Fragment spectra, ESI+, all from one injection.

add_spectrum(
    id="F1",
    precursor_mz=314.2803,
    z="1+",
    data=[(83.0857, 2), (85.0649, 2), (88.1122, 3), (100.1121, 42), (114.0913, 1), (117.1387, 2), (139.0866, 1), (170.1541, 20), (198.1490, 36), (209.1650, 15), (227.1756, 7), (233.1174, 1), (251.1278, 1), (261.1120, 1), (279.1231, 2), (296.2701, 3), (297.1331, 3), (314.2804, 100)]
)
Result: C17H36N3O2+; most likely C17H35N3O2 as [M+H]+. No structure assigned. (p = 0.98). Eluted at 274 s.
Peaks:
- 314.2804 precursor
- 296.2701 C17H34N3O+ (loss of H2O)
- 227.1756 C12H23N2O2+ (loss of C5H13N)
- 198.1490 C11H20NO2+
- 170.1541 C10H20NO+
- 117.1387 C6H17N2+
- 100.1121 C6H14N+
- 88.1122 C5H14N+
Chance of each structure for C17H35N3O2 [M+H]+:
- CCCCCNC(=O)CCCCC(=O)NCCCCCCN (in silico) (0.20)
- not listed (0.80)

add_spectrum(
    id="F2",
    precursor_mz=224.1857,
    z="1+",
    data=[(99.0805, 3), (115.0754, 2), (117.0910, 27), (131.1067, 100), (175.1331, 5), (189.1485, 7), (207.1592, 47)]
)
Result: C10H26NO4+; most likely C10H22O4 as [M+NH4]+. No structure assigned. (p = 0.99). Eluted at 276 s.
Peaks:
- 207.1592 C10H23O4+ (loss of NH3)
- 189.1485 C10H21O3+ (loss of H2O + NH3)
- 175.1331 C9H19O3+ (loss of CH7NO)
- 131.1067 C7H15O2+ (loss of C3H11NO2)
- 117.0910 C6H13O2+
Chance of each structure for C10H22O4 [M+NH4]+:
- COCC(C)OCC(C)OCC(C)O (0.08)
- 3-[3-(3-methoxypropoxy)propoxy]propan-1-ol, COCCCOCCCOCCCO (0.07)
- 1-[1-(2-methoxypropoxy)propan-2-yloxy]propan-2-ol, COC(C)COCC(C)OCC(C)O (0.07)
- 1-[2-(2-methoxypropoxy)propoxy]propan-2-ol, COC(C)COC(C)COCC(C)O (0.03)
- not listed (0.75)

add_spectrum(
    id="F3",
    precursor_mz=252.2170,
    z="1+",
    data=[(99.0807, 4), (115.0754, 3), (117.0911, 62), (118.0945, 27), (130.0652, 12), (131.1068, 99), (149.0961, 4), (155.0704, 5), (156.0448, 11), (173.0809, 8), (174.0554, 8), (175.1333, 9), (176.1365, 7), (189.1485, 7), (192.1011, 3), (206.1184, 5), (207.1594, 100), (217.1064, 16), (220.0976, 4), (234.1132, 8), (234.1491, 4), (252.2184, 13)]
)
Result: C12H30NO4+; most likely C12H26O4 as [M+NH4]+. No structure assigned. (p = 0.91). Eluted at 277 s.
Peaks:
- 252.2184 precursor
- 207.1594 C10H23O4+ (loss of C2H7N)
- 189.1485 C10H21O3+ (loss of C2H9NO)
- 175.1333 C9H19O3+ (loss of C3H11NO)
- 131.1068 C7H15O2+
- 117.0911 C6H13O2+

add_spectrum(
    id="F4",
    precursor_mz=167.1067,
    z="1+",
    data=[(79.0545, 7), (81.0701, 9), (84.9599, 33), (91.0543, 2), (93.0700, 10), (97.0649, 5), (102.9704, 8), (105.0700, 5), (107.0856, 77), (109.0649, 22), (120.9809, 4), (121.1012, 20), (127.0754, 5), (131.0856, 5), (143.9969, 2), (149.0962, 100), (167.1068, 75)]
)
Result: Composition C10H15O2+; not identified further. (p = 1.00). Eluted at 277 s.
Peaks:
- 167.1068 precursor
- 149.0962 C10H13O+ (loss of H2O)
- 131.0856 C10H11+ (loss of 2 H2O)
- 127.0754 C7H11O2+ (loss of C3H4)
- 121.1012 C9H13+ (loss of CH2O2)
- 109.0649 C7H9O+ (loss of C3H6O)
- 107.0856 C8H11+ (loss of C2H4O2)
- 105.0700 C8H9+ (loss of C2H6O2)
- 97.0649 C6H9O+ (loss of C4H6O)
- 93.0700 C7H9+ (loss of C3H6O2)
- 81.0701 C6H9+ (loss of C4H6O2)
- 79.0545 C6H7+ (loss of C4H8O2)

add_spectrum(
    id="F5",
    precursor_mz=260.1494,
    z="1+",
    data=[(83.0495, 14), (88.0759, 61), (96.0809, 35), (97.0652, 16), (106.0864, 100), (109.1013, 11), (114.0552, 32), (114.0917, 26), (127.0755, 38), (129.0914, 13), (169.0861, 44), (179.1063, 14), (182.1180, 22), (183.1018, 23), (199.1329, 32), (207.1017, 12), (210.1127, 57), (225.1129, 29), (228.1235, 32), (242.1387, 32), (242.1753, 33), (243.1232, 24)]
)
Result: C12H22NO5+; most likely C12H21NO5 as [M+H]+. No structure assigned. Likely class: Fatty Acyls. (p = 0.97). Eluted at 277 s.
Peaks:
- 243.1232 C12H19O5+ (loss of NH3)
- 242.1387 C12H20NO4+ (loss of H2O)
- 228.1235 C11H18NO4+ (loss of CH4O)
- 225.1129 C12H17O4+ (loss of H2O + NH3)
- 210.1127 C11H16NO3+ (loss of CH6O2)
- 207.1017 C12H15O3+ (loss of 2 H2O + NH3)
- 199.1329 C11H19O3+ (loss of CH3NO2)
- 183.1018 C10H15O3+ (loss of C2H7NO2)
- 182.1180 C10H16NO2+ (loss of C2H6O3)
- 179.1063 C11H15O2+ (loss of CH7NO3)
- 169.0861 C9H13O3+ (loss of C3H9NO2)
- 129.0914 C7H13O2+
- 127.0755 C7H11O2+
- 114.0917 C6H12NO+
- 114.0552 C5H8NO2+
- 109.1013 C8H13+
- 106.0864 C4H12NO2+
- 97.0652 C6H9O+
- 96.0809 C6H10N+
- 88.0759 C4H10NO+
- 83.0495 C5H7O+

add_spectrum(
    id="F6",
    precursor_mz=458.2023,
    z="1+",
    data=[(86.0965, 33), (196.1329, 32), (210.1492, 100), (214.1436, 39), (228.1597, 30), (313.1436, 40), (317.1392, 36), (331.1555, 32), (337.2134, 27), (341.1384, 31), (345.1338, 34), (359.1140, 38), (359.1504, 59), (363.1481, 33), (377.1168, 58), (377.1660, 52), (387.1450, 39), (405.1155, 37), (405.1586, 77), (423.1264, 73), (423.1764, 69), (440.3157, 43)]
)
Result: Composition C21H32NO10+; not identified further. (p = 0.95). Eluted at 278 s.
Peaks:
- 387.1450 C21H23O7+ (loss of H9NO3)
- 359.1504 C20H23O6+ (loss of CH9NO4)
- 359.1140 C19H19O7+ (loss of C2H13NO3)
- 345.1338 C19H21O6+
- 341.1384 C20H21O5+
- 317.1392 C18H21O5+
- 313.1436 C19H21O4+
- 228.1597 C12H22NO3+
- 214.1436 C11H20NO3+
- 210.1492 C12H20NO2+
- 196.1329 C11H18NO2+

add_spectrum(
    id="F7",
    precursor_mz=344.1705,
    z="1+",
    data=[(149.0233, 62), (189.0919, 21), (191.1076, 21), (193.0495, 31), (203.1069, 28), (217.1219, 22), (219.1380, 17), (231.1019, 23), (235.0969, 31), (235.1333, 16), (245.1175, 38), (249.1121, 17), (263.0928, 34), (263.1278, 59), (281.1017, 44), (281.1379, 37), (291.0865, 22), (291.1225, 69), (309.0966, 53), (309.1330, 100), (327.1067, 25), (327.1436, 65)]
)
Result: C16H26NO7+; most likely C16H22O7 as [M+NH4]+. No structure assigned. (p = 0.99). Eluted at 279 s.
Peaks:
- 327.1436 C16H23O7+ (loss of NH3)
- 309.1330 C16H21O6+ (loss of H2O + NH3)
- 291.1225 C16H19O5+ (loss of 2 H2O + NH3)
- 281.1379 C15H21O5+ (loss of CH5NO2)
- 281.1017 C14H17O6+ (loss of C2H9NO)
- 263.1278 C15H19O4+ (loss of CH7NO3)
- 249.1121 C14H17O4+ (loss of C2H9NO3)
- 245.1175 C15H17O3+ (loss of CH9NO4)
- 235.1333 C14H19O3+
- 235.0969 C13H15O4+
- 231.1019 C14H15O3+
- 219.1380 C14H19O2+
- 217.1219 C14H17O2+
- 203.1069 C13H15O2+
- 191.1076 C12H15O2+
- 189.0919 C12H13O2+
- 149.0233 C8H5O3+

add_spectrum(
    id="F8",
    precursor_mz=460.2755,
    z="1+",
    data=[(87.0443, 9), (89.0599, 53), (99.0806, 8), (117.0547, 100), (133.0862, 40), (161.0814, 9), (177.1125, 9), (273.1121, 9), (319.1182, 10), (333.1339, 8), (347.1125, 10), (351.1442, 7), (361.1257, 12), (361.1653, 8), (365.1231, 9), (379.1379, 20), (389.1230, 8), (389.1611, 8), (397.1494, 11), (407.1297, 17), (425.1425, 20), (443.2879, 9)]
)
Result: C19H42NO11+; most likely C19H38O11 as [M+NH4]+. No structure assigned. (p = 0.96). Eluted at 280 s.
Peaks:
- 177.1125 C8H17O4+
- 161.0814 C7H13O4+
- 133.0862 C6H13O3+
- 117.0547 C5H9O3+
- 99.0806 C6H11O+
- 89.0599 C4H9O2+
- 87.0443 C4H7O2+
Chance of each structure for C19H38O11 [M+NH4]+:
- COC(=O)COCCOCCOCCOCCOCCOCCOCCOCCO (0.22)
- O=C(O)CCOCCOCCOCCOCCOCCOCCOCCOCCO (0.07)
- not listed (0.71)

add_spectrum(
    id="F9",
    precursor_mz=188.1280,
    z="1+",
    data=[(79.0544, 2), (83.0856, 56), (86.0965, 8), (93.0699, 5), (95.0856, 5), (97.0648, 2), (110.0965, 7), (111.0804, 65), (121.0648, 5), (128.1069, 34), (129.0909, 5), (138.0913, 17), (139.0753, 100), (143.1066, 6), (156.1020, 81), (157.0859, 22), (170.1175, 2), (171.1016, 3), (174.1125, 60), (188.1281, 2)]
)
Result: C9H18NO3+; most likely C9H17NO3 as [M+H]+. No structure assigned. (p = 0.93). Eluted at 280 s.
Peaks:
- 188.1281 precursor
- 174.1125 C8H16NO3+ (loss of CH2)
- 157.0859 C8H13O3+ (loss of CH5N)
- 156.1020 C8H14NO2+ (loss of CH4O)
- 143.1066 C8H15O2+ (loss of CH3NO)
- 139.0753 C8H11O2+ (loss of CH7NO)
- 138.0913 C8H12NO+ (loss of CH6O2)
- 129.0909 C7H13O2+ (loss of C2H5NO)
- 128.1069 C7H14NO+ (loss of C2H4O2)
- 121.0648 C8H9O+ (loss of CH9NO2)
- 111.0804 C7H11O+ (loss of C2H7NO2)
- 110.0965 C7H12N+ (loss of C2H6O3)
- 95.0856 C7H11+ (loss of C2H7NO3)
- 93.0699 C7H9+ (loss of C2H9NO3)
- 86.0965 C5H12N+
- 83.0856 C6H11+
Chance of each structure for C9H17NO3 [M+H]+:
- methyl 8-amino-8-oxooctanoate, COC(=O)CCCCCCC(N)=O (0.35)
- 9-amino-9-oxononanoic acid, NC(=O)CCCCCCCC(=O)O (0.04)
- not listed (0.61)

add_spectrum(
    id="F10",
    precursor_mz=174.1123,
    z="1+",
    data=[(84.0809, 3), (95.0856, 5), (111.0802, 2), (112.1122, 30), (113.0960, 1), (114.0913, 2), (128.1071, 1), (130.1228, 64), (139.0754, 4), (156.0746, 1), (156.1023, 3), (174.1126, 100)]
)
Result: Composition C8H16NO3+; not identified further. Possibly formed in the source. (p = 1.00). Eluted at 281 s.
Peaks:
- 174.1126 precursor
- 156.1023 C8H14NO2+ (loss of H2O)
- 139.0754 C8H11O2+ (loss of H2O + NH3)
- 130.1228 C7H16NO+ (loss of CO2)
- 112.1122 C7H14N+ (loss of CH2O3)
- 95.0856 C7H11+ (loss of CH5NO3)
- 84.0809 C5H10N+ (loss of C3H6O3)

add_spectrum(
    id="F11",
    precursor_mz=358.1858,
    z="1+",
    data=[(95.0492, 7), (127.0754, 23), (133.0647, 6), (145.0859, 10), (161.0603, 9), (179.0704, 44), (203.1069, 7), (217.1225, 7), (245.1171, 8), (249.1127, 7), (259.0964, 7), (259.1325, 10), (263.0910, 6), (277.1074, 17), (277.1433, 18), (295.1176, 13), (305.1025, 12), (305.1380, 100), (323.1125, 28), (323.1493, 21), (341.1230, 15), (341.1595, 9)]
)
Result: C17H28NO7+; most likely C17H24O7 as [M+NH4]+. No structure assigned. (p = 0.90). Eluted at 287 s.
Peaks:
- 341.1595 C17H25O7+ (loss of NH3)
- 323.1493 C17H23O6+ (loss of H2O + NH3)
- 305.1380 C17H21O5+ (loss of 2 H2O + NH3)
- 295.1176 C15H19O6+ (loss of C2H9NO)
- 277.1433 C16H21O4+ (loss of CH7NO3)
- 277.1074 C15H17O5+ (loss of C2H11NO2)
- 263.0910 C14H15O5+ (loss of C3H13NO2)
- 259.1325 C16H19O3+ (loss of CH9NO4)
- 259.0964 C15H15O4+ (loss of C2H13NO3)
- 249.1127 C14H17O4+
- 245.1171 C15H17O3+
- 217.1225 C14H17O2+
- 179.0704 C10H11O3+
- 161.0603 C10H9O2+
- 145.0859 C7H13O3+
- 133.0647 C9H9O+
- 127.0754 C7H11O2+
- 95.0492 C6H7O+

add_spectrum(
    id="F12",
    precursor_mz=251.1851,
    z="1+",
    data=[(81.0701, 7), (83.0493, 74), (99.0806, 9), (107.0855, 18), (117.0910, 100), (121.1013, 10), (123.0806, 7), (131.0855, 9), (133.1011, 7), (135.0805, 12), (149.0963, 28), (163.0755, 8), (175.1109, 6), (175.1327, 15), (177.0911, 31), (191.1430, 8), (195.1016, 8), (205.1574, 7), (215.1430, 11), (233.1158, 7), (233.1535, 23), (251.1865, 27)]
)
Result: C12H27O5+; most likely C12H26O5 as [M+H]+. No structure assigned. (p = 0.98). Eluted at 287 s.
Peaks:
- 251.1865 precursor
- 175.1327 C9H19O3+ (loss of C3H8O2)
- 149.0963 C10H13O+
- 135.0805 C9H11O+
- 133.1011 C10H13+
- 131.0855 C10H11+
- 123.0806 C8H11O+
- 121.1013 C9H13+
- 117.0910 C6H13O2+
- 107.0855 C8H11+
- 99.0806 C6H11O+
- 83.0493 C5H7O+
- 81.0701 C6H9+

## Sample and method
Source given for the study: environmental samples
Acquired on: Q Exactive
Run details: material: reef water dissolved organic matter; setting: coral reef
Project: Moorea2021 Diel PearlJam Recharge
Tags: Coral reefs, DOM
